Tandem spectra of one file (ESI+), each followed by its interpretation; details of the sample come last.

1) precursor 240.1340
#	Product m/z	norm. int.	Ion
1	70.065	13	C4H8N+ (loss of C7H10N2O3)
2	84.045	18	C4H6NO+ (loss of C7H12N2O2)
3	84.081	19	C5H10N+ (loss of C6H8N2O3)
4	86.096	5	C5H12N+ (loss of C6H6N2O3)
5	110.071	6	C5H8N3+ (loss of C6H10O3)
6	129.102	100	C6H13N2O+ (loss of C5H5NO2)
7	130.106	2
8	139.087	3
9	156.077	3
10	181.047	3
11	222.124	9	C11H16N3O2+ (loss of H2O)
12	240.135	12	C11H18N3O3+ (precursor)
What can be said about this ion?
Composition C11H18N3O3+; not identified further. RT = 3.1 min

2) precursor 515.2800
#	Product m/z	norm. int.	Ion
1	70.065	100	C4H8N+
2	84.044	16	C4H6NO+
3	89.071	15	C3H9N2O+
4	101.071	19	C4H9N2O+
5	157.097	81	C7H13N2O2+
6	169.097	17	C8H13N2O2+
7	183.077	15	C8H11N2O3+
8	185.092	76	C8H13N2O3+
9	197.128	25	C10H17N2O2+
10	200.103	35	C8H14N3O3+
11	238.119	22	C11H16N3O3+
12	242.150	41	C11H20N3O3+
13	243.134	35	C11H19N2O4+
14	256.130	28	C11H18N3O4+
15	260.161	18	C11H22N3O4+
16	273.155	17	C11H21N4O4+
17	297.157	20	C13H21N4O4+
18	384.189	25	C16H26N5O6+ (loss of C6H13NO2)
Annotation?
C22H39N6O8+; most likely C22H38N6O8 as [M+H]+. No structure assigned. RT = 3.0 min

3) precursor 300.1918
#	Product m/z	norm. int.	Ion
1	70.065	50	C4H8N+
2	72.081	18	C4H10N+
3	84.045	33	C4H6NO+
4	84.081	15	C5H10N+
5	86.097	43	C5H12N+
6	91.054	4
7	102.055	17	C4H8NO2+ (loss of C10H18N2O2)
8	110.071	16	C5H8N3+ (loss of C9H18O4)
9	116.071	100	C5H10NO2+ (loss of C9H16N2O2)
10	123.045	3
11	129.102	18	C6H13N2O+ (loss of C8H13NO3)
12	130.049	3
13	136.076	4
14	157.134	40	C8H17N2O+ (loss of C6H9NO3)
15	185.129	12	C9H17N2O2+ (loss of C5H9NO2)
16	195.112	3
17	205.130	3
18	235.119	6
Best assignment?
C14H26N3O4+; most likely C14H25N3O4 as [M+H]+. No structure assigned. RT = 3.0 min.
Possible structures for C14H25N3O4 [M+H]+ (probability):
  Ala-Ile-Pro, CCC(C)C(NC(=O)C(C)N)C(=O)N1CCCC1C(=O)O (50%)
  Ala-Leu-Pro, CC(C)CC(NC(=O)C(C)N)C(=O)N1CCCC1C(=O)O (4%)
  Leu-Ala-Pro, CC(C)CC(N)C(=O)NC(C)C(=O)N1CCCC1C(=O)O (3%)
  not listed (43%)

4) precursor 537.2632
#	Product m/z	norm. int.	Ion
1	70.065	4	C4H8N+
2	72.081	4	C4H10N+
3	84.081	6	C5H10N+
4	107.857	4
5	129.102	8	C6H13N2O+
6	151.049	4
7	254.873	4
8	266.112	21	C10H17N3NaO4+
9	296.121	16
10	348.165	5
11	349.149	7	C14H22N4NaO5+ (loss of C8H16N2O3)
12	394.119	4
13	394.169	29	C15H25N5NaO6+ (loss of C7H13NO2)
14	424.179	72	C16H27N5NaO7+ (loss of C6H11NO)
15	450.237	5
16	507.253	8	C21H36N6NaO7+ (loss of CH2O)
17	537.264	100	C22H38N6NaO8+ (precursor)
What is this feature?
C22H38N6NaO8+; most likely C22H38N6O8 as [M+Na]+. No structure assigned. This ion alone may not settle the call. RT = 3.1 min

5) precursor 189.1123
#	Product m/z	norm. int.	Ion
1	55.055	13	C4H7+ (loss of C5H10O4)
2	57.034	84	C3H5O+ (loss of C6H12O3)
3	61.029	18	C2H5O2+ (loss of C7H12O2)
4	69.070	17	C5H9+ (loss of C4H8O4)
5	73.065	3
6	75.044	2
7	86.097	3
8	88.953	3
9	117.055	100	C5H9O3+ (loss of C4H8O)
10	118.058	2
11	162.054	6
12	189.112	9	C9H17O4+ (precursor)
What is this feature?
C9H17O4+; most likely C9H16O4 as [M+H]+. No structure assigned. RT = 2.9 min.
Possible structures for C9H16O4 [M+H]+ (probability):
  (2-ethyl-2-methyl-1,3-dioxolan-4-yl)methyl acetate, CCC1(C)OCC(COC(C)=O)O1 (15%)
  (5,6-dimethyl-1,4-dioxan-2-yl)methyl acetate, CC(=O)OCC1COC(C)C(C)O1 (3%)
  not listed (82%)

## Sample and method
Sample origin: Escherichia coli
Acquired on: Q Exactive
Study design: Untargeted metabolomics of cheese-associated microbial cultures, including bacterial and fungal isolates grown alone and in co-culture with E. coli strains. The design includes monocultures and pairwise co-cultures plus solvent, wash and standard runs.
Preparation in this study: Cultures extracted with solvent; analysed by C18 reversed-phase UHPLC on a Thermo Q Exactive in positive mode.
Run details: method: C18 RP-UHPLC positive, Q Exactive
Data set: cheese cultures - Jan 2018
